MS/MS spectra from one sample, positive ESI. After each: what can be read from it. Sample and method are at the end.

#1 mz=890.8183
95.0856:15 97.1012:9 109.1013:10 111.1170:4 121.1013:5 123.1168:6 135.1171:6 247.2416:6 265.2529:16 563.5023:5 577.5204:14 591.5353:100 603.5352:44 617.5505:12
Level 3: TG 53:2 | C56H104O6 | [M+NH4]+. Retention 28.4 min.
Peak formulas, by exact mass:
  95.0856: C7H11+
  97.1012: C7H13+
  109.1013: C8H13+
  111.1170: C8H15+
  121.1013: C9H13+
  123.1168: C9H15+
  135.1171: C10H15+
  247.2416: C18H31+
  265.2529: C18H33O+
  577.5204: C37H69O4+
  591.5353: C38H71O4+
  603.5352: C39H71O4+
  617.5505: C40H73O4+

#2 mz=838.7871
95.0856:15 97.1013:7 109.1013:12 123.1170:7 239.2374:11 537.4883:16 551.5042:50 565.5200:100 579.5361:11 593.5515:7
[M+NH4]+ of TG 49:0, C52H100O6 (rule-based lipid annotation). Retention 28.4 min.
Peak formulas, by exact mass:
  95.0856: C7H11+
  97.1013: C7H13+
  109.1013: C8H13+
  123.1170: C9H15+
  239.2374: C16H31O+
  537.4883: C34H65O4+
  551.5042: C35H67O4+
  565.5200: C36H69O4+
  579.5361: C37H71O4+
  593.5515: C38H73O4+

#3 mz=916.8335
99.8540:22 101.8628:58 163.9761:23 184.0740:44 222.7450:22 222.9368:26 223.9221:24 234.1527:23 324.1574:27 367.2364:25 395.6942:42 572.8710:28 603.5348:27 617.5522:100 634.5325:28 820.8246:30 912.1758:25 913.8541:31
The ion is best explained as C58H110NO6+. Retention 28.4 min.
Peak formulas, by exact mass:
  184.0740: C9H12O4+•
  324.1574: C17H24O6+•
  367.2364: C20H33NO5+•
  603.5348: C39H71O4+
  617.5522: C40H73O4+

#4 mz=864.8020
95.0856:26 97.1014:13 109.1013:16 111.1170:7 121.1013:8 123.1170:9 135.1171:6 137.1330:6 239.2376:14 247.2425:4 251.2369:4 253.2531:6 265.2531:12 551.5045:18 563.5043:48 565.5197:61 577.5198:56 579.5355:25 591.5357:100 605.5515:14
triacylglycerol; TG 51:1; C54H102O6; [M+NH4]+. Retention 28.5 min.
Peak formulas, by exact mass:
  95.0856: C7H11+
  97.1014: C7H13+
  109.1013: C8H13+
  111.1170: C8H15+
  121.1013: C9H13+
  123.1170: C9H15+
  135.1171: C10H15+
  137.1330: C10H17+
  239.2376: C16H31O+
  247.2425: C18H31+
  251.2369: C17H31O+
  253.2531: C17H33O+
  265.2531: C18H33O+
  551.5045: C35H67O4+
  563.5043: C36H67O4+
  565.5197: C36H69O4+
  577.5198: C37H69O4+
  579.5355: C37H71O4+
  591.5357: C38H71O4+
  605.5515: C39H73O4+

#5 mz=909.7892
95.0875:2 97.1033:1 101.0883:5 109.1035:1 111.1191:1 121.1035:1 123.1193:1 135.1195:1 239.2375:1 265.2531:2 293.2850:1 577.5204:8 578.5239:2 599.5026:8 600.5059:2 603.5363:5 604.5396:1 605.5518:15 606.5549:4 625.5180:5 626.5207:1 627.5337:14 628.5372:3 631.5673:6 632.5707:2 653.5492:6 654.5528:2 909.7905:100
C57H106NaO6+; most likely C57H106O6 as [M+Na]+. No structure assigned. Class: Glycerolipids. Retention 28.6 min.
Peak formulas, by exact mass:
  239.2375: C16H31O+
  265.2531: C18H33O+
  293.2850: C20H37O+
  577.5204: C37H69O4+
  603.5363: C39H71O4+
  605.5518: C39H73O4+
  625.5180: C39H70NaO4+
  631.5673: C41H75O4+
  653.5492: C41H74NaO4+
  909.7905: C57H106NaO6+ precursor

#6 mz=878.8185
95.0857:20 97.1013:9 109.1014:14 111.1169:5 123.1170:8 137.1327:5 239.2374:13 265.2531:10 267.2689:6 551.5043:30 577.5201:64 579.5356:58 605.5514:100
Lipid: TG 52:1 (C55H104O6, [M+NH4]+). Retention 28.6 min.
Peak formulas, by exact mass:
  95.0857: C7H11+
  97.1013: C7H13+
  109.1014: C8H13+
  111.1169: C8H15+
  123.1170: C9H15+
  137.1327: C10H17+
  239.2374: C16H31O+
  265.2531: C18H33O+
  267.2689: C18H35O+
  551.5043: C35H67O4+
  577.5201: C37H69O4+
  579.5356: C37H71O4+
  605.5514: C39H73O4+

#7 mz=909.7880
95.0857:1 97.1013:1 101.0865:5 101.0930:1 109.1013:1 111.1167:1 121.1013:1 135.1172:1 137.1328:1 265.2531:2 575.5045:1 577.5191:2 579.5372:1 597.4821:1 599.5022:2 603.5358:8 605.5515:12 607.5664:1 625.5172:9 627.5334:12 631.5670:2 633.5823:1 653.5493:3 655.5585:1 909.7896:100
C57H106NaO6+; most likely C57H106O6 as [M+Na]+. No structure assigned. Class: Glycerolipids. Retention 28.8 min.
Peak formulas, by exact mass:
  95.0857: C7H11+
  97.1013: C7H13+
  109.1013: C8H13+
  111.1167: C8H15+
  121.1013: C9H13+
  135.1172: C10H15+
  137.1328: C10H17+
  265.2531: C18H33O+
  575.5045: C37H67O4+
  579.5372: C37H71O4+
  599.5022: C37H68NaO4+
  603.5358: C39H71O4+
  605.5515: C39H73O4+
  625.5172: C39H70NaO4+
  627.5334: C39H72NaO4+
  631.5670: C41H75O4+
  653.5493: C41H74NaO4+
  909.7896: C57H106NaO6+ precursor

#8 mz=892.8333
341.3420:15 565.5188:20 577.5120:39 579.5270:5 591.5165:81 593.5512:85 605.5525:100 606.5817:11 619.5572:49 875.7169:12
C56H110NO6+; most likely C56H106O6 as [M+NH4]+. No structure assigned. Class: Glycerolipids. Retention 28.8 min.
Peak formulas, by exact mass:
  341.3420: C22H45O2+
  565.5188: C36H69O4+
  593.5512: C38H73O4+
  605.5525: C39H73O4+
  606.5817: C39H76NO3+

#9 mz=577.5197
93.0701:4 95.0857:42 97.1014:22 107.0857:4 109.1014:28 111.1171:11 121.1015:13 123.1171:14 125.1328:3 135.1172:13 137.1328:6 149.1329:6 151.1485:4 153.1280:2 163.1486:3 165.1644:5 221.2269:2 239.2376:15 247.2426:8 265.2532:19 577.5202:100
The ion is C37H69O4+. Class: Glycerolipids. Retention 28.8 min.
Peak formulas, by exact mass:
  93.0701: C7H9+
  95.0857: C7H11+
  97.1014: C7H13+
  107.0857: C8H11+
  109.1014: C8H13+
  111.1171: C8H15+
  121.1015: C9H13+
  123.1171: C9H15+
  125.1328: C9H17+
  135.1172: C10H15+
  137.1328: C10H17+
  149.1329: C11H17+
  151.1485: C11H19+
  153.1280: C10H17O+
  163.1486: C12H19+
  165.1644: C12H21+
  221.2269: C16H29+
  239.2376: C16H31O+
  247.2426: C18H31+
  265.2532: C18H33O+
  577.5202: C37H69O4+ precursor

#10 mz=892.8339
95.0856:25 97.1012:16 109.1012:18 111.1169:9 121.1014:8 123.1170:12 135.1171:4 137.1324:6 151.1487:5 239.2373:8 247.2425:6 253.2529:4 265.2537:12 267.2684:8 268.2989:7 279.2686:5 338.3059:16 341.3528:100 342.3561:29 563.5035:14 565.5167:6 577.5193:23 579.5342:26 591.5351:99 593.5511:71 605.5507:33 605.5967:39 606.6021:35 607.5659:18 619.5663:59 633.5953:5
Lipid: TG 53:1 (C56H106O6, [M+NH4]+). Retention 29.0 min.
Peak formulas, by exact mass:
  95.0856: C7H11+
  97.1012: C7H13+
  109.1012: C8H13+
  111.1169: C8H15+
  121.1014: C9H13+
  123.1170: C9H15+
  135.1171: C10H15+
  137.1324: C10H17+
  151.1487: C11H19+
  239.2373: C16H31O+
  247.2425: C18H31+
  253.2529: C17H33O+
  265.2537: C18H33O+
  267.2684: C18H35O+
  279.2686: C19H35O+
  338.3059: C21H40NO2+
  563.5035: C36H67O4+
  577.5193: C37H69O4+
  579.5342: C37H71O4+
  591.5351: C38H71O4+
  593.5511: C38H73O4+
  605.5507: C39H73O4+
  607.5659: C39H75O4+
  619.5663: C40H75O4+

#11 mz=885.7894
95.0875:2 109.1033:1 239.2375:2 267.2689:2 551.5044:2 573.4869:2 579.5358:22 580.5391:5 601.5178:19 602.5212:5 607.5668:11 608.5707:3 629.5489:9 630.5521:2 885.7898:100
C55H106NaO6+; most likely C55H106O6 as [M+Na]+. No structure assigned. Retention 29.1 min.
Peak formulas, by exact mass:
  239.2375: C16H31O+
  267.2689: C18H35O+
  551.5044: C35H67O4+
  573.4869: C35H66NaO4+
  579.5358: C37H71O4+
  601.5178: C37H70NaO4+
  607.5668: C39H75O4+
  629.5489: C39H74NaO4+
  885.7898: C55H106NaO6+ precursor

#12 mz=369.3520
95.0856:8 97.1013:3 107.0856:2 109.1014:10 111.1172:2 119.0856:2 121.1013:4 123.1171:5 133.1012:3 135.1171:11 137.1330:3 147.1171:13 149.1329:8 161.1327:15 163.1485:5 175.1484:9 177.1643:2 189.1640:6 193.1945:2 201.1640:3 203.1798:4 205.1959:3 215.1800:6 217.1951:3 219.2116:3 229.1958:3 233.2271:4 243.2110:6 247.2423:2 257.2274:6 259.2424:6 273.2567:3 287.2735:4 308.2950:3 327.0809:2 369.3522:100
The ion is C27H45+. Class: Steroids and steroid derivatives. Retention 29.2 min.
Peak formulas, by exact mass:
  95.0856: C7H11+
  97.1013: C7H13+
  107.0856: C8H11+
  109.1014: C8H13+
  111.1172: C8H15+
  119.0856: C9H11+
  121.1013: C9H13+
  123.1171: C9H15+
  133.1012: C10H13+
  135.1171: C10H15+
  137.1330: C10H17+
  147.1171: C11H15+
  149.1329: C11H17+
  161.1327: C12H17+
  163.1485: C12H19+
  175.1484: C13H19+
  177.1643: C13H21+
  189.1640: C14H21+
  193.1945: C14H25+
  201.1640: C15H21+
  203.1798: C15H23+
  205.1959: C15H25+
  215.1800: C16H23+
  217.1951: C16H25+
  219.2116: C16H27+
  229.1958: C17H25+
  233.2271: C17H29+
  243.2110: C18H27+
  247.2423: C18H31+
  257.2274: C19H29+
  259.2424: C19H31+
  287.2735: C21H35+
  369.3522: C27H45+ precursor

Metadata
Organism or sample type: Homo sapiens
Mass spectrometer: LTQ Orbitrap Velos
Strain: HEK293T
Material: cells
Time: 48 h
Treatment: viral protein orf9b plasmid
Data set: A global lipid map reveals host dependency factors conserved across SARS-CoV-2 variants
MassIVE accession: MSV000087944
